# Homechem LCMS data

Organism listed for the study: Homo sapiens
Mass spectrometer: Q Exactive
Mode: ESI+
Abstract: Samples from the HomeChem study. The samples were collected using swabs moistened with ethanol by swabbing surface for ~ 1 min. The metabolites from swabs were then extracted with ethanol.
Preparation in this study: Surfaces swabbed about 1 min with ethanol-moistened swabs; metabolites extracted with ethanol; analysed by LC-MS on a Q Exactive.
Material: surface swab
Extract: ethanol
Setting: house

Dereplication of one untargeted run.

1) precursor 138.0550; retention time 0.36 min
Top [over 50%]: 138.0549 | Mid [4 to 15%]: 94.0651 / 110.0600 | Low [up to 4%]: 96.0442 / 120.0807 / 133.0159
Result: Ion formula C7H8NO2+; adduct and structure open.
Peaks:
94.0651 = C6H8N+ (loss of CO2)
96.0442 = C5H6NO+ (loss of C2H2O)
110.0600 = C6H8NO+ (loss of CO)
138.0549 = C7H8NO2+ precursor

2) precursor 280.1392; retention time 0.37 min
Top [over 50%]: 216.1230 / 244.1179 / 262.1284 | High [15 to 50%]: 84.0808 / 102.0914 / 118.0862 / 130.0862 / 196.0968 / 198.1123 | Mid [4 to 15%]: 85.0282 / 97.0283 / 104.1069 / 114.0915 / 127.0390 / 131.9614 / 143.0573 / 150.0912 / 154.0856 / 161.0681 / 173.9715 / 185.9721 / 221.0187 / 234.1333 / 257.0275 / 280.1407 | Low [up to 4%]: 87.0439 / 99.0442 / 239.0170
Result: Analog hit: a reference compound | CC(C)CC(NC(C=O)C(O)C(O)C(O)CO)C(=O)O | [M+H]+ | delta -14.0157 | -CH2. 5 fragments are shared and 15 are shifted. That gives C11H21NO7 ([M+H]+). The scaffold is a hypothesis.
Peaks:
85.0282 = C4H5O2+ (loss of C7H17NO5)
97.0283 = C5H5O2+ (loss of C6H17NO5)
99.0442 = C5H7O2+ (loss of C6H15NO5)
114.0915 = C6H12NO+ (loss of C5H10O6)
118.0862 = C5H12NO2+ (loss of C6H10O5)
127.0390 = C6H7O3+ (loss of C5H15NO4)
150.0912 = C9H12NO+ (loss of C2H10O6)
196.0968 = C10H14NO3+ (loss of CH8O4)
198.1123 = C10H16NO3+ (loss of CH6O4)
216.1230 = C10H18NO4+ (loss of CH2O2 + H2O)
234.1333 = C10H20NO5+ (loss of CH2O2)
244.1179 = C11H18NO5+ (loss of 2 H2O)
262.1284 = C11H20NO6+ (loss of H2O)
280.1407 = C11H22NO7+ precursor

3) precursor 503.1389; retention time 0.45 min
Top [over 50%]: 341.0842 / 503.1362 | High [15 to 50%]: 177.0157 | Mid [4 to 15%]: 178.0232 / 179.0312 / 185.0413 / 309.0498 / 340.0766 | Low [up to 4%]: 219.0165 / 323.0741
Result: Ion C19H28NaO14+, likely [M+Na]+ of C19H28O14; structure open. Likely class: Organooxygen compounds.
Peaks:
177.0157 = C7H6NaO4+
179.0312 = C7H8NaO4+
185.0413 = C6H10NaO5+
340.0766 = C13H17NaO9+•
341.0842 = C13H18NaO9+ (loss of C6H10O5)
503.1362 = C19H28NaO14+ precursor
Possible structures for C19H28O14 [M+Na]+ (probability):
0.11 COc1cc(O)cc(OC2OC(CO)C(O)C(O)C2O)c1OC1OC(CO)C(O)C(O)C1O (in silico)
0.04 COc1c(OC2OC(CO)C(O)C(O)C2O)ccc(OC2OC(CO)C(O)C(O)C2O)c1O (in silico)
0.04 COc1cc(OC2OC(CO)C(O)C(O)C2O)cc(O)c1OC1OC(CO)C(O)C(O)C1O (in silico)
0.81 something else

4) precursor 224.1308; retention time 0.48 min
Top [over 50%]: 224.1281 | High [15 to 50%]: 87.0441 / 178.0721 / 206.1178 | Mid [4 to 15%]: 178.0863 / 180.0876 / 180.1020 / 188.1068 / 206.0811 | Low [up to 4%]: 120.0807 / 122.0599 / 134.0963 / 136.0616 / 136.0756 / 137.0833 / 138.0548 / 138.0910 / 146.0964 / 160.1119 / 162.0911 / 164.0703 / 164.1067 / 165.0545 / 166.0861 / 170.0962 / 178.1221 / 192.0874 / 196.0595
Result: Ion formula C12H18NO3+; adduct and structure open.
Peaks:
87.0441 = C4H7O2+ (loss of C8H11NO)
120.0807 = C8H10N+ (loss of C4H8O3)
122.0599 = C7H8NO+ (loss of C5H10O2)
134.0963 = C9H12N+ (loss of C3H6O3)
136.0756 = C8H10NO+ (loss of C4H8O2)
138.0548 = C7H8NO2+ (loss of C5H10O)
138.0910 = C8H12NO+ (loss of C4H6O2)
146.0964 = C10H12N+ (loss of C2H6O3)
160.1119 = C11H14N+ (loss of CH2O2 + H2O)
162.0911 = C10H12NO+ (loss of C2H6O2)
164.0703 = C9H10NO2+ (loss of C3H8O)
164.1067 = C10H14NO+ (loss of C2H4O2)
165.0545 = C9H9O3+ (loss of C3H9N)
166.0861 = C9H12NO2+ (loss of C3H6O)
170.0962 = C12H12N+ (loss of 3 H2O)
178.0863 = C10H12NO2+ (loss of C2H6O)
178.1221 = C11H16NO+ (loss of CH2O2)
180.1020 = C10H14NO2+ (loss of C2H4O)
188.1068 = C12H14NO+ (loss of 2 H2O)
206.1178 = C12H16NO2+ (loss of H2O)
224.1281 = C12H18NO3+ precursor

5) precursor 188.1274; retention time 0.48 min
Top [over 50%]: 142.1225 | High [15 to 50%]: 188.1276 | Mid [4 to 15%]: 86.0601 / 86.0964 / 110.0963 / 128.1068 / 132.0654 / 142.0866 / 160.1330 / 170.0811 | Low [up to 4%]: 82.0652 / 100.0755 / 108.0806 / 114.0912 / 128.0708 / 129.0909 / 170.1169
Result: Ion formula C9H18NO3+; adduct and structure open. Likely class: Carboxylic acids and derivatives.
Peaks:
86.0601 = C4H8NO+ (loss of C5H10O2)
86.0964 = C5H12N+ (loss of C4H6O3)
110.0963 = C7H12N+ (loss of C2H6O3)
128.1068 = C7H14NO+ (loss of C2H4O2)
132.0654 = C5H10NO3+ (loss of C4H8)
142.0866 = C7H12NO2+ (loss of C2H6O)
142.1225 = C8H16NO+ (loss of CH2O2)
160.1330 = C8H18NO2+ (loss of CO)
188.1276 = C9H18NO3+ precursor
Possible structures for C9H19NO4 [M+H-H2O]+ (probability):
0.15 CC(C)CC(NC(C)C(O)O)C(=O)O
0.03 CCC(C)C(NC(C)C(O)O)C(=O)O
0.82 something else

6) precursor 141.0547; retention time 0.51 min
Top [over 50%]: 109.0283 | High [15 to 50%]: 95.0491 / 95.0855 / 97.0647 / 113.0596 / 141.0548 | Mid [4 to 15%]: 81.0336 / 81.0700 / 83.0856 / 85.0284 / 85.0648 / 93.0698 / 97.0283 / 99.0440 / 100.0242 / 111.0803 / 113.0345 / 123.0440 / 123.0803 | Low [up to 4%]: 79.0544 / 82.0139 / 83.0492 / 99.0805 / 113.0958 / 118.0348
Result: Ion formula C7H9O3+; adduct and structure open.
Peaks:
81.0336 = C5H5O+ (loss of C2H4O2)
85.0284 = C4H5O2+ (loss of C3H4O)
85.0648 = C5H9O+ (loss of C2O2)
95.0491 = C6H7O+ (loss of CH2O2)
97.0283 = C5H5O2+ (loss of C2H4O)
97.0647 = C6H9O+ (loss of CO2)
99.0440 = C5H7O2+ (loss of C2H2O)
109.0283 = C6H5O2+ (loss of CH4O)
113.0596 = C6H9O2+ (loss of CO)
123.0440 = C7H7O2+ (loss of H2O)
141.0548 = C7H9O3+ precursor

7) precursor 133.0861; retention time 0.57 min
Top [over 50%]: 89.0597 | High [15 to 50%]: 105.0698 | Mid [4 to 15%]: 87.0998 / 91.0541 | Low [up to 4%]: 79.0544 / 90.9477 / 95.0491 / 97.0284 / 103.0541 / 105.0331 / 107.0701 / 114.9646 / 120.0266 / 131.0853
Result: Ion formula C6H13O3+; adduct and structure open. Possibly formed in the source.
Peaks:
89.0597 = C4H9O2+ (loss of C2H4O)

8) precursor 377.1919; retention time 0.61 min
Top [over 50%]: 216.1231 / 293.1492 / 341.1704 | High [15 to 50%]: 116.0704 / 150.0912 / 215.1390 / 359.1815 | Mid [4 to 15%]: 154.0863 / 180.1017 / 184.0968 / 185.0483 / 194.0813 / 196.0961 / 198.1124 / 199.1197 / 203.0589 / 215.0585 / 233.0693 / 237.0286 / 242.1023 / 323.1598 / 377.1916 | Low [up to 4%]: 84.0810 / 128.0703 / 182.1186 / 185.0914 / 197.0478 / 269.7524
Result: Ion C16H29N2O8+, likely [M+H]+ of C16H28N2O8; structure open. Likely class: Carboxylic acids and derivatives.
Peaks:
116.0704 = C5H10NO2+
150.0912 = C9H12NO+
154.0863 = C8H12NO2+
180.1017 = C10H14NO2+ (loss of C6H15NO6)
184.0968 = C9H14NO3+ (loss of C7H15NO5)
194.0813 = C10H12NO3+ (loss of C6H17NO5)
196.0961 = C10H14NO3+ (loss of C6H15NO5)
198.1124 = C10H16NO3+ (loss of C6H13NO5)
215.1390 = C10H19N2O3+ (loss of C6H10O5)
216.1231 = C10H18NO4+ (loss of C6H11NO4)
242.1023 = C11H16NO5+ (loss of C5H13NO3)
293.1492 = C15H21N2O4+ (loss of CH8O4)
323.1598 = C16H23N2O5+ (loss of 3 H2O)
341.1704 = C16H25N2O6+ (loss of 2 H2O)
359.1815 = C16H27N2O7+ (loss of H2O)
377.1916 = C16H29N2O8+ precursor
Possible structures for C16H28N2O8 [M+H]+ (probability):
0.14 CC(C)C(NCC(=O)C(O)C(O)C(O)CO)C(=O)N1CCCC1C(=O)O (in silico)
0.86 something else

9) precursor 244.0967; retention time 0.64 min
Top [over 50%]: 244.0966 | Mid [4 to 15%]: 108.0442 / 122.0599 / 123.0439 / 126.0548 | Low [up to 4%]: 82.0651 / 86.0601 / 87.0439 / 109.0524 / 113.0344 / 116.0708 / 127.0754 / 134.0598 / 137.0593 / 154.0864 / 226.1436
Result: Ion formula C14H14NO3+; adduct and structure open.
Peaks:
82.0651 = C5H8N+ (loss of C9H6O3)
86.0601 = C4H8NO+ (loss of C10H6O2)
87.0439 = C4H7O2+ (loss of C10H7NO)
108.0442 = C6H6NO+ (loss of C8H8O2)
122.0599 = C7H8NO+ (loss of C7H6O2)
123.0439 = C7H7O2+ (loss of C7H7NO)
126.0548 = C6H8NO2+ (loss of C8H6O)
134.0598 = C8H8NO+ (loss of C6H6O2)
244.0966 = C14H14NO3+ precursor

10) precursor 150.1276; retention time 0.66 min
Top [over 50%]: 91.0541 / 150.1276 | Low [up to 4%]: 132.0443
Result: Ion formula C10H16N+; adduct and structure open. Likely class: Benzene and substituted derivatives.
Peaks:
91.0541 = C7H7+ (loss of C3H9N)
150.1276 = C10H16N+ precursor

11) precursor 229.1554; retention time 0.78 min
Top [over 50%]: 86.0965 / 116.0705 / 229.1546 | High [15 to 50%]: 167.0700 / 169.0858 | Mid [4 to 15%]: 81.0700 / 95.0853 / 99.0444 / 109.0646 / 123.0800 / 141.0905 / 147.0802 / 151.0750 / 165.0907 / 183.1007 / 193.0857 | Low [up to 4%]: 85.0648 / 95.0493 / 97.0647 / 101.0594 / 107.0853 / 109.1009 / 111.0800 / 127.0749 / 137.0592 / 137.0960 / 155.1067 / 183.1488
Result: Ion C11H21N2O3+, likely [M+H]+ of C11H20N2O3; structure open. Likely class: Carboxylic acids and derivatives.
Peaks:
81.0700 = C6H9+ (loss of C5H12N2O3)
86.0965 = C5H12N+ (loss of C6H9NO3)
95.0853 = C7H11+ (loss of C4H10N2O3)
99.0444 = C5H7O2+ (loss of C6H14N2O)
109.0646 = C7H9O+ (loss of C4H12N2O2)
116.0705 = C5H10NO2+ (loss of C6H11NO)
123.0800 = C8H11O+ (loss of C3H10N2O2)
141.0905 = C8H13O2+ (loss of C3H8N2O)
147.0802 = C10H11O+ (loss of CH10N2O2)
151.0750 = C9H11O2+ (loss of C2H10N2O)
165.0907 = C10H13O2+ (loss of CH8N2O)
169.0858 = C9H13O3+ (loss of C2H8N2)
183.1007 = C10H15O3+ (loss of CH6N2)
229.1546 = C11H21N2O3+ precursor

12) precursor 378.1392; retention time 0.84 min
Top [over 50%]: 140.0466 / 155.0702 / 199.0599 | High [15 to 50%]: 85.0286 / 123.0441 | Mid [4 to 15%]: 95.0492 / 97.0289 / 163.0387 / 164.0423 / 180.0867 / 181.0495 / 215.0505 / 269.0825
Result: Glucosyringic acid, COc1cc(C(=O)O)cc(OC)c1OC1OC(CO)C(O)C(O)C1O or a close isomer (C15H20O10, [M+NH4]+). Likely class: Tannins.
Peaks:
85.0286 = C4H5O2+
95.0492 = C6H7O+
97.0289 = C5H5O2+
123.0441 = C7H7O2+
140.0466 = C7H8O3+•
155.0702 = C8H11O3+
163.0387 = C9H7O3+
180.0867 = C6H14NO5+ (loss of C9H10O5)
181.0495 = C9H9O4+ (loss of C6H15NO6)
199.0599 = C9H11O5+ (loss of C6H13NO5)
Possible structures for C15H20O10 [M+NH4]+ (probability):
0.40 Glucosyringic acid, COc1cc(C(=O)O)cc(OC)c1OC1OC(CO)C(O)C(O)C1O
0.12 Benzoic acid + 1O, 2MeO, O-Hex, COc1cc(C(=O)OC2OC(CO)C(O)C(O)C2O)cc(OC)c1O
0.48 something else

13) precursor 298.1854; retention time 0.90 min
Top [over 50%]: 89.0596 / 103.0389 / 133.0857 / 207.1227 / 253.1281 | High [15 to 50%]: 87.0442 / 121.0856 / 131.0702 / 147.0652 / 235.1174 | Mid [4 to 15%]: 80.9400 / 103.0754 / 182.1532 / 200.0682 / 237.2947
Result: Ion C12H28NO7+, likely [M+NH4]+ of C12H24O7; structure open. Likely class: Carboxylic acids and derivatives.
Peaks:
87.0442 = C4H7O2+
89.0596 = C4H9O2+
103.0389 = C4H7O3+ (loss of C8H21NO4)
103.0754 = C5H11O2+ (loss of C7H17NO5)
121.0856 = C5H13O3+ (loss of C7H15NO4)
131.0702 = C6H11O3+ (loss of C6H17NO4)
133.0857 = C6H13O3+ (loss of C6H15NO4)
147.0652 = C6H11O4+ (loss of C6H17NO3)
182.1532 = C11H20NO+ (loss of CH8O6)
207.1227 = C9H19O5+ (loss of C3H9NO2)
235.1174 = C10H19O6+ (loss of C2H9NO)
253.1281 = C10H21O7+ (loss of C2H7N)
Possible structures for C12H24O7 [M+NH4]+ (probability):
0.48 CCOC(=O)COCCOCCOCCOCCO
0.52 something else

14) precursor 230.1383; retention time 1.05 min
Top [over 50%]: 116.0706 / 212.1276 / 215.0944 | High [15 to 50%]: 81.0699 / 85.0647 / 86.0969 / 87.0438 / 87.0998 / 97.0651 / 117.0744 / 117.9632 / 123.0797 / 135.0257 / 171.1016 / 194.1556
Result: Ion formula C11H20NO4+; adduct and structure open.
Peaks:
81.0699 = C6H9+ (loss of C5H11NO4)
85.0647 = C5H9O+ (loss of C6H11NO3)
86.0969 = C5H12N+ (loss of C6H8O4)
87.0438 = C4H7O2+ (loss of C7H13NO2)
97.0651 = C6H9O+ (loss of C5H11NO3)
116.0706 = C5H10NO2+ (loss of C6H10O2)
123.0797 = C8H11O+ (loss of C3H9NO3)
171.1016 = C9H15O3+ (loss of C2H5NO)
212.1276 = C11H18NO3+ (loss of H2O)

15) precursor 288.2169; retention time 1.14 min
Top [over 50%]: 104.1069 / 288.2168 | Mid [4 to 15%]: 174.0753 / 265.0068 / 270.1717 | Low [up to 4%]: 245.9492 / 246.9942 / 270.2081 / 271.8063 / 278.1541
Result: Ion formula C15H30NO4+; adduct and structure open.
Peaks:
104.1069 = C5H14NO+ (loss of C10H16O3)
174.0753 = C7H12NO4+ (loss of C8H18)
288.2168 = C15H30NO4+ precursor

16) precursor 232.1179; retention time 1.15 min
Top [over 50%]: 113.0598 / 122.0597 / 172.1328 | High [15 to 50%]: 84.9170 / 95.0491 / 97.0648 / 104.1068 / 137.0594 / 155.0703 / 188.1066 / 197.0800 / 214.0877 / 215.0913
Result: Ion formula C10H18NO5+; adduct and structure open.
Peaks:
95.0491 = C6H7O+ (loss of C4H11NO4)
97.0648 = C6H9O+ (loss of C4H9NO4)
113.0598 = C6H9O2+ (loss of C4H9NO3)
137.0594 = C8H9O2+ (loss of C2H9NO3)
155.0703 = C8H11O3+ (loss of C2H7NO2)
197.0800 = C10H13O4+ (loss of H2O + NH3)
215.0913 = C10H15O5+ (loss of NH3)

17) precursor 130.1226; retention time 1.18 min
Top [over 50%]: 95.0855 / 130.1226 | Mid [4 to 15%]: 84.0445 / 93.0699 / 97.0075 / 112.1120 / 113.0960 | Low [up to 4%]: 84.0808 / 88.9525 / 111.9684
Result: Ion formula C7H16NO+; adduct and structure open.
Peaks:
95.0855 = C7H11+ (loss of H2O + NH3)
112.1120 = C7H14N+ (loss of H2O)
113.0960 = C7H13O+ (loss of NH3)
130.1226 = C7H16NO+ precursor

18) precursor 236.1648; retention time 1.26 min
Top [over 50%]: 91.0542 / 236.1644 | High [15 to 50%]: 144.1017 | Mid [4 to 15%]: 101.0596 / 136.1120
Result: Ion C14H22NO2+, likely [M]+ of C14H22NO2; structure open.
Peaks:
91.0542 = C7H7+ (loss of C7H15NO2)
101.0596 = C5H9O2+ (loss of C9H13N)
136.1120 = C9H14N+ (loss of C5H8O2)
144.1017 = C7H14NO2+ (loss of C7H8)
236.1644 = C14H22NO2+ precursor
Possible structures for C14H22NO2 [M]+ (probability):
0.17 C[N+](C)(CCCCC(=O)O)Cc1ccccc1 (in silico)
0.83 something else

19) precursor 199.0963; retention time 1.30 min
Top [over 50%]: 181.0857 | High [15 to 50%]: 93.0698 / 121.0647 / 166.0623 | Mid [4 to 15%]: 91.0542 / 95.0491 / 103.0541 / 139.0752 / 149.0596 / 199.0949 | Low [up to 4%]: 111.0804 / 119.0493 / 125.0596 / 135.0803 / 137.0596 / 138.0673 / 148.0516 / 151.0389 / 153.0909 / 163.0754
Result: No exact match. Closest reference: (3,5-dimethoxyphenyl)methan-1-ol, COc1cc(CO)cc(OC)c1 ([M+H]+ 169.0859), shifted by +30.0106 (+CH2O). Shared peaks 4, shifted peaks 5. So [M+H]+ of C10H14O4. The link is tentative.
Peaks:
91.0542 = C7H7+ (loss of C3H8O4)
93.0698 = C7H9+ (loss of C3H6O4)
95.0491 = C6H7O+ (loss of C4H8O3)
121.0647 = C8H9O+ (loss of C2H6O3)
125.0596 = C7H9O2+ (loss of C3H6O2)
139.0752 = C8H11O2+ (loss of C2H4O2)
153.0909 = C9H13O2+ (loss of CH2O2)
166.0623 = C9H10O3+•
181.0857 = C10H13O3+ (loss of H2O)
199.0949 = C10H15O4+ precursor

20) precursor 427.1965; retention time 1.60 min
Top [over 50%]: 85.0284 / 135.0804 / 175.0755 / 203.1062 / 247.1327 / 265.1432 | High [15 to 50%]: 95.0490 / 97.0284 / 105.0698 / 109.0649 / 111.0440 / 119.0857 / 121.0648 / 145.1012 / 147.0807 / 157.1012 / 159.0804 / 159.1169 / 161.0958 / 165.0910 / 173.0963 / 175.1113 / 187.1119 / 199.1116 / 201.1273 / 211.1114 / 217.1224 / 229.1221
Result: Ion C21H31O9+, likely [M+H]+ of C21H30O9; structure open.
Peaks:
85.0284 = C4H5O2+
95.0490 = C6H7O+
97.0284 = C5H5O2+
105.0698 = C8H9+
109.0649 = C7H9O+
111.0440 = C6H7O2+
119.0857 = C9H11+
121.0648 = C8H9O+
135.0804 = C9H11O+
145.1012 = C11H13+
147.0807 = C10H11O+
157.1012 = C12H13+
159.0804 = C11H11O+
159.1169 = C12H15+
161.0958 = C11H13O+
165.0910 = C10H13O2+
173.0963 = C12H13O+
175.0755 = C11H11O2+
175.1113 = C12H15O+
187.1119 = C13H15O+
199.1116 = C14H15O+
201.1273 = C14H17O+
203.1062 = C13H15O2+
211.1114 = C15H15O+
217.1224 = C14H17O2+
229.1221 = C15H17O2+ (loss of C6H14O7)
247.1327 = C15H19O3+ (loss of C6H12O6)
265.1432 = C15H21O4+ (loss of C6H10O5)

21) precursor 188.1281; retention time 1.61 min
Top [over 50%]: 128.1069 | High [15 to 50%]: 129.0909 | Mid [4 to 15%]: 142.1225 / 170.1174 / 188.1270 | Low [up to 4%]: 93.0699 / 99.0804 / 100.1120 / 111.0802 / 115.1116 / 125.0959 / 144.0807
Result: Ion C9H18NO3+, likely [M+H]+ of C9H17NO3; structure open.
Peaks:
128.1069 = C7H14NO+ (loss of C2H4O2)
129.0909 = C7H13O2+ (loss of C2H5NO)
142.1225 = C8H16NO+ (loss of CH2O2)
170.1174 = C9H16NO2+ (loss of H2O)
188.1270 = C9H18NO3+ precursor
Possible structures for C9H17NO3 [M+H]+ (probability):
0.14 2-amino-4-oxononanoic acid, CCCCCC(=O)CC(N)C(=O)O
0.04 3-amino-4-oxononanoic acid, CCCCCC(=O)C(N)CC(=O)O
0.82 something else

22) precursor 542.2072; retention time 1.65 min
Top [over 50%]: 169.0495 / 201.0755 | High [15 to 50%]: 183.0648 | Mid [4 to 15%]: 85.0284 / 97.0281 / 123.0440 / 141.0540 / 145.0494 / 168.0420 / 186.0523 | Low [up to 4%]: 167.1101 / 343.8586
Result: Ion C21H36NO15+, likely [M+NH4]+ of C21H32O15; structure open. Likely class: Organooxygen compounds.
Peaks:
85.0284 = C4H5O2+
97.0281 = C5H5O2+
123.0440 = C7H7O2+
141.0540 = C7H9O3+
145.0494 = C6H9O4+
169.0495 = C8H9O4+
183.0648 = C9H11O4+
201.0755 = C9H13O5+
Possible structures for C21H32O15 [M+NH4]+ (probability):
0.13 COc1cc(OC2OC(CO)C(O)C(O)C2O)c(OC)c(OC)c1OC1OC(CO)C(O)C(O)C1O (in silico)
0.03 COc1cc(OC)c(OC2OC(CO)C(O)C(O)C2O)c(OC)c1OC1OC(CO)C(O)C(O)C1O (in silico)
0.84 something else
